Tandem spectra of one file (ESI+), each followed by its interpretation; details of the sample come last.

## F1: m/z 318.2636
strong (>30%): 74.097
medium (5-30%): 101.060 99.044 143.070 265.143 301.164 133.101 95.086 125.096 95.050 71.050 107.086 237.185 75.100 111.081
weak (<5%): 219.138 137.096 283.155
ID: Composition C17H36NO4+; not identified further. Confidence 0.93. It comes off at 173 s.
Assigned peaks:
71.050: C4H7O+
74.097: C4H12N+
95.050: C6H7O+
95.086: C7H11+
99.044: C5H7O2+
101.060: C5H9O2+
107.086: C8H11+
111.081: C7H11O+
125.096: C8H13O+
133.101: C10H13+
137.096: C9H13O+
143.070: C7H11O3+
237.185: C15H25O2+ loss of C2H11NO2

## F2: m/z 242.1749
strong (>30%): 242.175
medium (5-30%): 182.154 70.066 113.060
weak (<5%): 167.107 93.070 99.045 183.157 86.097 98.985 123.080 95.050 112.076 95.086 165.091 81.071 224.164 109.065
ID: Composition C13H24NO3+; not identified further. Confidence 0.96. It comes off at 186 s.
Assigned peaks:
70.066: C4H8N+
81.071: C6H9+
86.097: C5H12N+
93.070: C7H9+
95.050: C6H7O+
95.086: C7H11+
99.045: C5H7O2+
109.065: C7H9O+
112.076: C6H10NO+
113.060: C6H9O2+
123.080: C8H11O+
165.091: C10H13O2+ loss of C3H11NO
167.107: C10H15O2+ loss of C3H9NO
182.154: C11H20NO+ loss of C2H4O2
242.175: C13H24NO3+ precursor

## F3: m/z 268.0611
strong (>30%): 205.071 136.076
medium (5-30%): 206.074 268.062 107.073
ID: Level 3: C10H12F3NO2S | [M+H]+ | Cc1c(OCC(F)(F)F)ccnc1CS(C)=O or isomer. It comes off at 111 s.
Assigned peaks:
136.076: C8H10NO+
205.071: C9H10F3NO+•
268.062: C10H13F3NO2S+ precursor

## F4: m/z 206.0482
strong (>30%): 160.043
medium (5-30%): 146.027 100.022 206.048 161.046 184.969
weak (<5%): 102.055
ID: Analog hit: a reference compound | CSCCNC(CC(=O)O)C(=O)O | [M+H]+ | delta -2.0157 | -H2. 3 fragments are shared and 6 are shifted. Formula C7H11NO4S, [M+H]+. The formula is firmer than the structure. It comes off at 75 s.
Assigned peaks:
100.022: C4H6NS+
102.055: C4H8NO2+
146.027: C5H8NO2S+ loss of C2H4O2
160.043: C6H10NO2S+ loss of CH2O2
206.048: C7H12NO4S+ precursor

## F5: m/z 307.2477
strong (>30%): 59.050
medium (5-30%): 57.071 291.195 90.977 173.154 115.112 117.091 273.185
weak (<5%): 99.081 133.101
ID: Ion C16H35O5+, likely [M+H]+ of C16H34O5; structure open. Likely class: Organooxygen compounds. Confidence 0.98. It comes off at 269 s.
Assigned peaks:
57.071: C4H9+
59.050: C3H7O+
99.081: C6H11O+
115.112: C7H15O+
117.091: C6H13O2+
133.101: C10H13+
173.154: C10H21O2+
Ranked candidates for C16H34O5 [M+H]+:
0.28 CCCCOCC(C)OCC(C)OCC(C)OCC(C)O
0.05 3-[3-[3-(3-butoxypropoxy)propoxy]propoxy]propan-1-ol, CCCCOCCCOCCCOCCCOCCCO
0.04 2-[2-[2-(2-butoxypropoxy)propoxy]propoxy]propan-1-ol, CCCCOC(C)COC(C)COC(C)COC(C)CO
0.63 something else

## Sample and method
Species: Homo sapiens
Mass spectrometer: Q Exactive
Study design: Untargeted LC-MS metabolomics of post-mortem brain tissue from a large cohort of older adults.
Run details: material: brain tissue
Data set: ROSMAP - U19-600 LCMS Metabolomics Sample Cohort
